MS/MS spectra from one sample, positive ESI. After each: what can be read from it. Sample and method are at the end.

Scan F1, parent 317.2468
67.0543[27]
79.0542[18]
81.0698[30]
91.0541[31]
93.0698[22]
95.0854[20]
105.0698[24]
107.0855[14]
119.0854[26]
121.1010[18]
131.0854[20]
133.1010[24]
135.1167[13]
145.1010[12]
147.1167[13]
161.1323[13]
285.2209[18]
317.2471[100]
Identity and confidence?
Composition C21H33O2+; not identified further. RT = 201 s.
Peaks:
- 317.2471 C21H33O2+ (precursor)
- 285.2209 C20H29O+
- 161.1323 C12H17+
- 147.1167 C11H15+
- 145.1010 C11H13+
- 135.1167 C10H15+
- 133.1010 C10H13+
- 131.0854 C10H11+
- 119.0854 C9H11+
- 107.0855 C8H11+
- 105.0698 C8H9+
- 95.0854 C7H11+
- 93.0698 C7H9+
- 91.0541 C7H7+
- 81.0698 C6H9+
- 79.0542 C6H7+
- 67.0543 C5H7+

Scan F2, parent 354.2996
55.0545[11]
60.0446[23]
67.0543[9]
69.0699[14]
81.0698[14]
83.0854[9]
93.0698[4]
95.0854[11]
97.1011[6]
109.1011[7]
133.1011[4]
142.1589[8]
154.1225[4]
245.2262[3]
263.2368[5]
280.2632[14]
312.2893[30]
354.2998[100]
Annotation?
Composition C21H40NO3+; not identified further. Likely class: Fatty Acyls. RT = 198 s.
Peaks:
- 354.2998 C21H40NO3+ (precursor)
- 312.2893 C19H38NO2+
- 280.2632 C18H34NO+
- 263.2368 C18H31O+
- 245.2262 C18H29+
- 154.1225 C9H16NO+
- 142.1589 C9H20N+
- 133.1011 C10H13+
- 109.1011 C8H13+
- 97.1011 C7H13+
- 95.0854 C7H11+
- 93.0698 C7H9+
- 83.0854 C6H11+
- 81.0698 C6H9+
- 69.0699 C5H9+
- 67.0543 C5H7+
- 60.0446 C2H6NO+
- 55.0545 C4H7+

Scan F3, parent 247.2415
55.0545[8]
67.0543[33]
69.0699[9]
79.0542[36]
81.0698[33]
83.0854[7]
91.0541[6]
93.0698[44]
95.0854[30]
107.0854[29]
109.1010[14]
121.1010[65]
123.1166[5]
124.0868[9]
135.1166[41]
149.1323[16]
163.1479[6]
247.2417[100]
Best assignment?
Composition C18H31+; not identified further. RT = 193 s.
Peaks:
- 247.2417 C18H31+ (precursor)
- 163.1479 C12H19+
- 149.1323 C11H17+
- 135.1166 C10H15+
- 123.1166 C9H15+
- 109.1010 C8H13+
- 107.0854 C8H11+
- 95.0854 C7H11+
- 93.0698 C7H9+
- 91.0541 C7H7+
- 83.0854 C6H11+
- 81.0698 C6H9+
- 79.0542 C6H7+
- 69.0699 C5H9+
- 67.0543 C5H7+
- 55.0545 C4H7+

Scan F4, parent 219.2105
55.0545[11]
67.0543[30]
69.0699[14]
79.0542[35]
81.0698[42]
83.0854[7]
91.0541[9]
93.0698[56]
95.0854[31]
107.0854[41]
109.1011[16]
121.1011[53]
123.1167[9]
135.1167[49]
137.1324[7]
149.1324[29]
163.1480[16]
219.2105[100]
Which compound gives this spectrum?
Composition C16H27+; not identified further. RT = 206 s.
Peaks:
- 219.2105 C16H27+ (precursor)
- 163.1480 C12H19+
- 149.1324 C11H17+
- 137.1324 C10H17+
- 135.1167 C10H15+
- 123.1167 C9H15+
- 109.1011 C8H13+
- 107.0854 C8H11+
- 95.0854 C7H11+
- 93.0698 C7H9+
- 91.0541 C7H7+
- 83.0854 C6H11+
- 81.0698 C6H9+
- 79.0542 C6H7+
- 69.0699 C5H9+
- 67.0543 C5H7+
- 55.0545 C4H7+

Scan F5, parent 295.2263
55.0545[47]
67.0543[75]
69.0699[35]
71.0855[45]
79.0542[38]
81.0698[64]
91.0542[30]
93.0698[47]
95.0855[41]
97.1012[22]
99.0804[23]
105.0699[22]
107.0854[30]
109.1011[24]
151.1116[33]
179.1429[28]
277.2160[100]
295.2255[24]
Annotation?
Composition C18H31O3+; not identified further. RT = 199 s.
Peaks:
- 295.2255 C18H31O3+ (precursor)
- 277.2160 C18H29O2+
- 179.1429 C12H19O+
- 151.1116 C10H15O+
- 109.1011 C8H13+
- 107.0854 C8H11+
- 105.0699 C8H9+
- 99.0804 C6H11O+
- 97.1012 C7H13+
- 95.0855 C7H11+
- 93.0698 C7H9+
- 91.0542 C7H7+
- 81.0698 C6H9+
- 79.0542 C6H7+
- 71.0855 C5H11+
- 69.0699 C5H9+
- 67.0543 C5H7+
- 55.0545 C4H7+

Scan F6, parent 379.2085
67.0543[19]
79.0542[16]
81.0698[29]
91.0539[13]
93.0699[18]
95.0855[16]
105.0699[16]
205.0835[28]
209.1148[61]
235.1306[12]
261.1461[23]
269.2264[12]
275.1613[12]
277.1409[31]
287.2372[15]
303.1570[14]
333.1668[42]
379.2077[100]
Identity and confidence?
C19H32NaO6+; most likely C19H32O6 as [M+Na]+. No structure assigned. RT = 198 s.
Peaks:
- 379.2077 C19H32NaO6+ (precursor)
- 333.1668 C17H26NaO5+
- 303.1570 C16H24NaO4+
- 277.1409 C14H22NaO4+
- 275.1613 C15H24NaO3+
- 261.1461 C14H22NaO3+
- 235.1306 C12H20NaO3+
- 209.1148 C10H18NaO3+
- 205.0835 C10H14NaO3+
- 105.0699 C8H9+
- 95.0855 C7H11+
- 93.0699 C7H9+
- 91.0539 C7H7+
- 81.0698 C6H9+
- 79.0542 C6H7+
- 67.0543 C5H7+

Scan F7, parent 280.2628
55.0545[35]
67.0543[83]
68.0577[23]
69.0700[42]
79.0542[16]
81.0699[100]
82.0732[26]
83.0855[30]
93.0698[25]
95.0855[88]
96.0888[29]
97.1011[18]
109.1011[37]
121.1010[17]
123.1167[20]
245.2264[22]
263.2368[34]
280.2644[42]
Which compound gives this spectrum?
Composition C18H34NO+; not identified further. Likely class: Fatty Acyls. RT = 191 s.
Peaks:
- 280.2644 C18H34NO+ (precursor)
- 263.2368 C18H31O+
- 245.2264 C18H29+
- 123.1167 C9H15+
- 109.1011 C8H13+
- 97.1011 C7H13+
- 95.0855 C7H11+
- 93.0698 C7H9+
- 83.0855 C6H11+
- 81.0699 C6H9+
- 79.0542 C6H7+
- 69.0700 C5H9+
- 67.0543 C5H7+
- 55.0545 C4H7+

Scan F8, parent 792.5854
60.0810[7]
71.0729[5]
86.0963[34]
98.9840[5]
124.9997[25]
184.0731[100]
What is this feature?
Level 3: PC O-38:6 | C46H82NO7P | [M+H]+. RT = 194 s.
Peaks:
- 184.0731 C5H15NO4P+
- 124.9997 C2H6O4P+
- 98.9840 H4O4P+
- 86.0963 C5H12N+
- 60.0810 C3H10N+

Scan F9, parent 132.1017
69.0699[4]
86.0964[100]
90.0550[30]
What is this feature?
C6H14NO2+; most likely C6H13NO2 as [M+H]+. No structure assigned. Likely class: Carboxylic acids and derivatives. RT = 202 s.
Peaks:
- 90.0550 C3H8NO2+
- 86.0964 C5H12N+
Candidates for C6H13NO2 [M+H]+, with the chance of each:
- Leucine, CC(C)CC(N)C(=O)O 28%
- Isoleucine, CCC(C)C(N)C(=O)O 6%
- none of these 66%

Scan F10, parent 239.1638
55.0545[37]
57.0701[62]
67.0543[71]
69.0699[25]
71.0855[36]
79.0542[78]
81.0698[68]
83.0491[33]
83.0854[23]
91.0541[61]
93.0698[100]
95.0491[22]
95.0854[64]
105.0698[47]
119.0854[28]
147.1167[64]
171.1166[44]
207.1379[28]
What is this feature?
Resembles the [M+H]+ spectrum of FA 18:3;O (m/z 295.2268); the precursor differs by -C4H8. Likely C14H22O3, observed as [M+H]+. Suggests C4H8 fewer (shorter chain). The scaffold is a hypothesis. RT = 200 s.
Peaks:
- 171.1166 C13H15+
- 147.1167 C11H15+
- 119.0854 C9H11+
- 105.0698 C8H9+
- 95.0854 C7H11+
- 95.0491 C6H7O+
- 93.0698 C7H9+
- 91.0541 C7H7+
- 83.0854 C6H11+
- 83.0491 C5H7O+
- 81.0698 C6H9+
- 79.0542 C6H7+
- 71.0855 C5H11+
- 69.0699 C5H9+
- 67.0543 C5H7+
- 57.0701 C4H9+
- 55.0545 C4H7+

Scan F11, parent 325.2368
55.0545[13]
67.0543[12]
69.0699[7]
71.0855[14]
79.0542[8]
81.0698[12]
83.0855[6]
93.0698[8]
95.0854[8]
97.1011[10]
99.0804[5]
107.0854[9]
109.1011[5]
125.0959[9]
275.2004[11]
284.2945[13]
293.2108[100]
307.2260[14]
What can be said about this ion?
Composition C19H33O4+; not identified further. Likely class: Fatty Acyls. RT = 203 s.
Peaks:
- 307.2260 C19H31O3+
- 293.2108 C18H29O3+
- 275.2004 C18H27O2+
- 125.0959 C8H13O+
- 109.1011 C8H13+
- 107.0854 C8H11+
- 99.0804 C6H11O+
- 97.1011 C7H13+
- 95.0854 C7H11+
- 93.0698 C7H9+
- 83.0855 C6H11+
- 81.0698 C6H9+
- 79.0542 C6H7+
- 71.0855 C5H11+
- 69.0699 C5H9+
- 67.0543 C5H7+
- 55.0545 C4H7+

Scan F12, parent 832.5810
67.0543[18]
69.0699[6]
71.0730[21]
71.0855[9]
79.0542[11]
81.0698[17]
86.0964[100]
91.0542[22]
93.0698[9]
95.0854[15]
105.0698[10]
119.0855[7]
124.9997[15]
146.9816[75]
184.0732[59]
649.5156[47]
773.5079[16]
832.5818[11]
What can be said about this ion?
Tentative composition C46H84NNaO8P+. Likely class: Glycerophospholipids. RT = 203 s.
Peaks:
- 832.5818 C46H84NNaO8P+ (precursor)
- 773.5079 C43H75NaO8P+
- 146.9816 C2H5NaO4P+
- 119.0855 C9H11+
- 105.0698 C8H9+
- 95.0854 C7H11+
- 93.0698 C7H9+
- 91.0542 C7H7+
- 86.0964 C5H12N+
- 81.0698 C6H9+
- 79.0542 C6H7+
- 71.0855 C5H11+
- 69.0699 C5H9+
- 67.0543 C5H7+

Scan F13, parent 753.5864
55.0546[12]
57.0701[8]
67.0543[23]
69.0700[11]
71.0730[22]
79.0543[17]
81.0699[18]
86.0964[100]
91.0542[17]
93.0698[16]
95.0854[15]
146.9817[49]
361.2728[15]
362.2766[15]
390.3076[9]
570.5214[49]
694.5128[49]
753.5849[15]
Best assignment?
Composition C41H83N2NaO6P+; not identified further. Likely class: Sphingolipids. RT = 202 s.
Peaks:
- 753.5849 C41H83N2NaO6P+ (precursor)
- 694.5128 C38H74NNaO6P+
- 570.5214 C36H69NNaO2+
- 146.9817 C2H5NaO4P+
- 95.0854 C7H11+
- 93.0698 C7H9+
- 91.0542 C7H7+
- 86.0964 C5H12N+
- 81.0699 C6H9+
- 79.0543 C6H7+
- 69.0700 C5H9+
- 67.0543 C5H7+
- 57.0701 C4H9+
- 55.0546 C4H7+

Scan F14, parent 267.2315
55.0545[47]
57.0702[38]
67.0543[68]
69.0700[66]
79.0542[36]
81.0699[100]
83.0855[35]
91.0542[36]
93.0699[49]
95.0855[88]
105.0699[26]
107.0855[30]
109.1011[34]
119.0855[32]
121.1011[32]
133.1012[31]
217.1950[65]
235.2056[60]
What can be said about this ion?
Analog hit: FA 18:1;O methyl ester | [M+H-H2O]+ | delta -28.0313 | -C2H4. Ion formula C17H31O2+. The formula is firmer than the structure. RT = 200 s.
Peaks:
- 235.2056 C16H27O+
- 217.1950 C16H25+
- 133.1012 C10H13+
- 119.0855 C9H11+
- 109.1011 C8H13+
- 107.0855 C8H11+
- 105.0699 C8H9+
- 95.0855 C7H11+
- 93.0699 C7H9+
- 91.0542 C7H7+
- 83.0855 C6H11+
- 81.0699 C6H9+
- 79.0542 C6H7+
- 69.0700 C5H9+
- 67.0543 C5H7+
- 57.0702 C4H9+
- 55.0545 C4H7+

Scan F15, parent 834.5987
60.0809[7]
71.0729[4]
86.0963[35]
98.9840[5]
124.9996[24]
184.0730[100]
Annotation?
Lipid: PC 40:6 (C48H84NO8P, [M+H]+). Sum composition; the individual chains are not resolved. RT = 195 s.
Peaks:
- 184.0730 C5H15NO4P+
- 124.9996 C2H6O4P+
- 98.9840 H4O4P+
- 86.0963 C5H12N+
- 60.0809 C3H10N+

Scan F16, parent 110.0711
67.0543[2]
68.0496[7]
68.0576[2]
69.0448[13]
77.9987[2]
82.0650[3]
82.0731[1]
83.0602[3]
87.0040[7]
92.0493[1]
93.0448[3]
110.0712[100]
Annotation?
Composition C5H8N3+; not identified further. RT = 205 s.
Peaks:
- 110.0712 C5H8N3+ (precursor)
- 93.0448 C5H5N2+
- 83.0602 C4H7N2+
- 69.0448 C3H5N2+
- 68.0496 C4H6N+

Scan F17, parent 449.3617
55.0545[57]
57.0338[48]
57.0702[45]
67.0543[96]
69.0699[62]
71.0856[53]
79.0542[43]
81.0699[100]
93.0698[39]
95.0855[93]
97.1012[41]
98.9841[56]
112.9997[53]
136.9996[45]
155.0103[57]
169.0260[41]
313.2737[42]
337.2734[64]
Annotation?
Tentative composition C28H49O4+. RT = 190 s.
Peaks:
- 337.2734 C21H37O3+
- 313.2737 C19H37O3+
- 97.1012 C7H13+
- 95.0855 C7H11+
- 93.0698 C7H9+
- 81.0699 C6H9+
- 79.0542 C6H7+
- 71.0856 C5H11+
- 69.0699 C5H9+
- 67.0543 C5H7+
- 57.0702 C4H9+
- 57.0338 C3H5O+
- 55.0545 C4H7+

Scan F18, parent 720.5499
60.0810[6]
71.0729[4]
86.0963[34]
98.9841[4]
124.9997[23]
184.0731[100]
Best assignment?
Level 3: PC 31:0 | C39H78NO8P | [M+H]+. RT = 194 s.
Peaks:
- 184.0731 C5H15NO4P+
- 124.9997 C2H6O4P+
- 86.0963 C5H12N+
- 60.0810 C3H10N+

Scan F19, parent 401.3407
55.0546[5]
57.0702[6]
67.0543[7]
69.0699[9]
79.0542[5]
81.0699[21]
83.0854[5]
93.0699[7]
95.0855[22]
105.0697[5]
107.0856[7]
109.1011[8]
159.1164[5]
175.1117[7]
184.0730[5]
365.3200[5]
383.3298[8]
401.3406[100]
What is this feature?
Composition C27H45O2+; not identified further. Likely class: Steroids and steroid derivatives. RT = 205 s.
Peaks:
- 401.3406 C27H45O2+ (precursor)
- 383.3298 C27H43O+
- 365.3200 C27H41+
- 175.1117 C12H15O+
- 159.1164 C12H15+
- 109.1011 C8H13+
- 107.0856 C8H11+
- 105.0697 C8H9+
- 95.0855 C7H11+
- 93.0699 C7H9+
- 83.0854 C6H11+
- 81.0699 C6H9+
- 79.0542 C6H7+
- 69.0699 C5H9+
- 67.0543 C5H7+
- 57.0702 C4H9+
- 55.0546 C4H7+

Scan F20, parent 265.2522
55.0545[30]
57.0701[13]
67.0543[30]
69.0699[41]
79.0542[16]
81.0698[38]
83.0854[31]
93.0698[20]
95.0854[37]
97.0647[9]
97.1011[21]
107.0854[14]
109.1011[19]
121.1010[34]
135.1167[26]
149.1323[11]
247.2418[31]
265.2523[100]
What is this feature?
Composition C18H33O+; not identified further. Likely class: Fatty Acyls. RT = 193 s.
Peaks:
- 265.2523 C18H33O+ (precursor)
- 247.2418 C18H31+
- 149.1323 C11H17+
- 135.1167 C10H15+
- 109.1011 C8H13+
- 107.0854 C8H11+
- 97.1011 C7H13+
- 97.0647 C6H9O+
- 95.0854 C7H11+
- 93.0698 C7H9+
- 83.0854 C6H11+
- 81.0698 C6H9+
- 79.0542 C6H7+
- 69.0699 C5H9+
- 67.0543 C5H7+
- 57.0701 C4H9+
- 55.0545 C4H7+

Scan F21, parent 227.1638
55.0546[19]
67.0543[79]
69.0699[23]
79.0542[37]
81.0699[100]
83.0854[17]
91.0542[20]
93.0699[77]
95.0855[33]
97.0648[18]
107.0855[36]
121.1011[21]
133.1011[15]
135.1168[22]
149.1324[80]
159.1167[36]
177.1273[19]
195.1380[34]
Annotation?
C13H23O3+; most likely C13H22O3 as [M+H]+. No structure assigned. Likely class: Fatty Acyls. RT = 191 s.
Peaks:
- 195.1380 C12H19O2+
- 177.1273 C12H17O+
- 159.1167 C12H15+
- 149.1324 C11H17+
- 135.1168 C10H15+
- 133.1011 C10H13+
- 107.0855 C8H11+
- 97.0648 C6H9O+
- 95.0855 C7H11+
- 93.0699 C7H9+
- 91.0542 C7H7+
- 83.0854 C6H11+
- 81.0699 C6H9+
- 79.0542 C6H7+
- 69.0699 C5H9+
- 67.0543 C5H7+
- 55.0546 C4H7+

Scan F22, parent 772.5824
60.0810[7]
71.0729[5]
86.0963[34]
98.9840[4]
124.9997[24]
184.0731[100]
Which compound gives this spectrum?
Composition C43H83NO8P+; not identified further. Likely class: Glycerophospholipids. RT = 203 s.
Peaks:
- 184.0731 C5H15NO4P+
- 124.9997 C2H6O4P+
- 98.9840 H4O4P+
- 86.0963 C5H12N+
- 60.0810 C3H10N+

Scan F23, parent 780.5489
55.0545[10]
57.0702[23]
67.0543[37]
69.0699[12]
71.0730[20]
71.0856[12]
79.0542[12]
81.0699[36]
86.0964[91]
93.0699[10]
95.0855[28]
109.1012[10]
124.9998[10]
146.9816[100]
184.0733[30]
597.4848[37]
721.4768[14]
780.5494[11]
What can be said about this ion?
C42H80NNaO8P+; most likely C42H80NO8P as [M+Na]+. No structure assigned. Likely class: Glycerophospholipids. RT = 201 s.
Peaks:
- 780.5494 C42H80NNaO8P+ (precursor)
- 721.4768 C39H71NaO8P+
- 146.9816 C2H5NaO4P+
- 109.1012 C8H13+
- 95.0855 C7H11+
- 93.0699 C7H9+
- 86.0964 C5H12N+
- 81.0699 C6H9+
- 79.0542 C6H7+
- 71.0856 C5H11+
- 69.0699 C5H9+
- 67.0543 C5H7+
- 57.0702 C4H9+
- 55.0545 C4H7+

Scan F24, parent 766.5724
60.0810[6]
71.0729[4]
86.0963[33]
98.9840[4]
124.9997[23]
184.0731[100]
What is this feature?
ether phosphatidylcholine; PC O-36:5; C44H80NO7P; [M+H]+. RT = 200 s.
Peaks:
- 184.0731 C5H15NO4P+
- 124.9997 C2H6O4P+
- 98.9840 H4O4P+
- 86.0963 C5H12N+
- 60.0810 C3H10N+

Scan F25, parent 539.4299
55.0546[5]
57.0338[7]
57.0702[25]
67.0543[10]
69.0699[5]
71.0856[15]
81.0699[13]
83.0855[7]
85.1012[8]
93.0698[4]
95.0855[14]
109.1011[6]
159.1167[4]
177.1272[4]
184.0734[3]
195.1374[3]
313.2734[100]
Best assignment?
Formula only (level 4): C32H58O6, [M+H]+. RT = 191 s.
Peaks:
- 313.2734 C19H37O3+
- 109.1011 C8H13+
- 95.0855 C7H11+
- 85.1012 C6H13+
- 83.0855 C6H11+
- 81.0699 C6H9+
- 71.0856 C5H11+
- 69.0699 C5H9+
- 67.0543 C5H7+
- 57.0702 C4H9+
- 57.0338 C3H5O+
- 55.0546 C4H7+

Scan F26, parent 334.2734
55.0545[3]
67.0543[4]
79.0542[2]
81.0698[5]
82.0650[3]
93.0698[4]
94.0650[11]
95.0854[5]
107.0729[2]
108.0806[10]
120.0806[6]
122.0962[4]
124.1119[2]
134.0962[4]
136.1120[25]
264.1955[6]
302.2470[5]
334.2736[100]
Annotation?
Composition C21H36NO2+; not identified further. RT = 201 s.
Peaks:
- 334.2736 C21H36NO2+ (precursor)
- 302.2470 C20H32NO+
- 264.1955 C16H26NO2+
- 136.1120 C9H14N+
- 134.0962 C9H12N+
- 124.1119 C8H14N+
- 122.0962 C8H12N+
- 120.0806 C8H10N+
- 108.0806 C7H10N+
- 95.0854 C7H11+
- 94.0650 C6H8N+
- 93.0698 C7H9+
- 82.0650 C5H8N+
- 81.0698 C6H9+
- 79.0542 C6H7+
- 67.0543 C5H7+
- 55.0545 C4H7+

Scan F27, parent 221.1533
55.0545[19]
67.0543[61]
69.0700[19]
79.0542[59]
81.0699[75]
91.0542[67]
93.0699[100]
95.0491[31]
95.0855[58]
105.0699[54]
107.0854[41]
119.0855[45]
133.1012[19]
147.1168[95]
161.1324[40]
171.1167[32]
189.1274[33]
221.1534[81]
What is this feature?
Composition C14H21O2+; not identified further. RT = 197 s.
Peaks:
- 221.1534 C14H21O2+ (precursor)
- 189.1274 C13H17O+
- 171.1167 C13H15+
- 161.1324 C12H17+
- 147.1168 C11H15+
- 133.1012 C10H13+
- 119.0855 C9H11+
- 107.0854 C8H11+
- 105.0699 C8H9+
- 95.0855 C7H11+
- 95.0491 C6H7O+
- 93.0699 C7H9+
- 91.0542 C7H7+
- 81.0699 C6H9+
- 79.0542 C6H7+
- 69.0700 C5H9+
- 67.0543 C5H7+
- 55.0545 C4H7+

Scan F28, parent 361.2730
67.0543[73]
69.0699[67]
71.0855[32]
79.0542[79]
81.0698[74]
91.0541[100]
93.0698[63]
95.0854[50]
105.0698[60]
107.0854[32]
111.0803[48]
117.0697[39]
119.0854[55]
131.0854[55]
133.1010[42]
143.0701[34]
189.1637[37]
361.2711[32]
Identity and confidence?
Composition C23H37O3+; not identified further. RT = 196 s.
Peaks:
- 361.2711 C23H37O3+ (precursor)
- 189.1637 C14H21+
- 143.0701 C7H11O3+
- 133.1010 C10H13+
- 131.0854 C10H11+
- 119.0854 C9H11+
- 117.0697 C9H9+
- 111.0803 C7H11O+
- 107.0854 C8H11+
- 105.0698 C8H9+
- 95.0854 C7H11+
- 93.0698 C7H9+
- 91.0541 C7H7+
- 81.0698 C6H9+
- 79.0542 C6H7+
- 71.0855 C5H11+
- 69.0699 C5H9+
- 67.0543 C5H7+

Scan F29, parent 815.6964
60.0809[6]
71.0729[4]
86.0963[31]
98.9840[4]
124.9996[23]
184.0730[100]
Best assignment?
SM 42:1;O2, C47H95N2O6P, [M+H]+; sphingomyelin by its class-specific fragments. RT = 194 s.
Peaks:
- 184.0730 C5H15NO4P+
- 124.9996 C2H6O4P+
- 98.9840 H4O4P+
- 86.0963 C5H12N+
- 60.0809 C3H10N+

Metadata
Organism: Mus musculus
Mass spectrometer: Q Exactive
Preparation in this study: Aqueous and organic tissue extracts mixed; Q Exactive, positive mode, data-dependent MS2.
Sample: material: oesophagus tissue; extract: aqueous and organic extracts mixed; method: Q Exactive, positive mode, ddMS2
Dataset: Mice GIMap Oesophagus Positive
MassIVE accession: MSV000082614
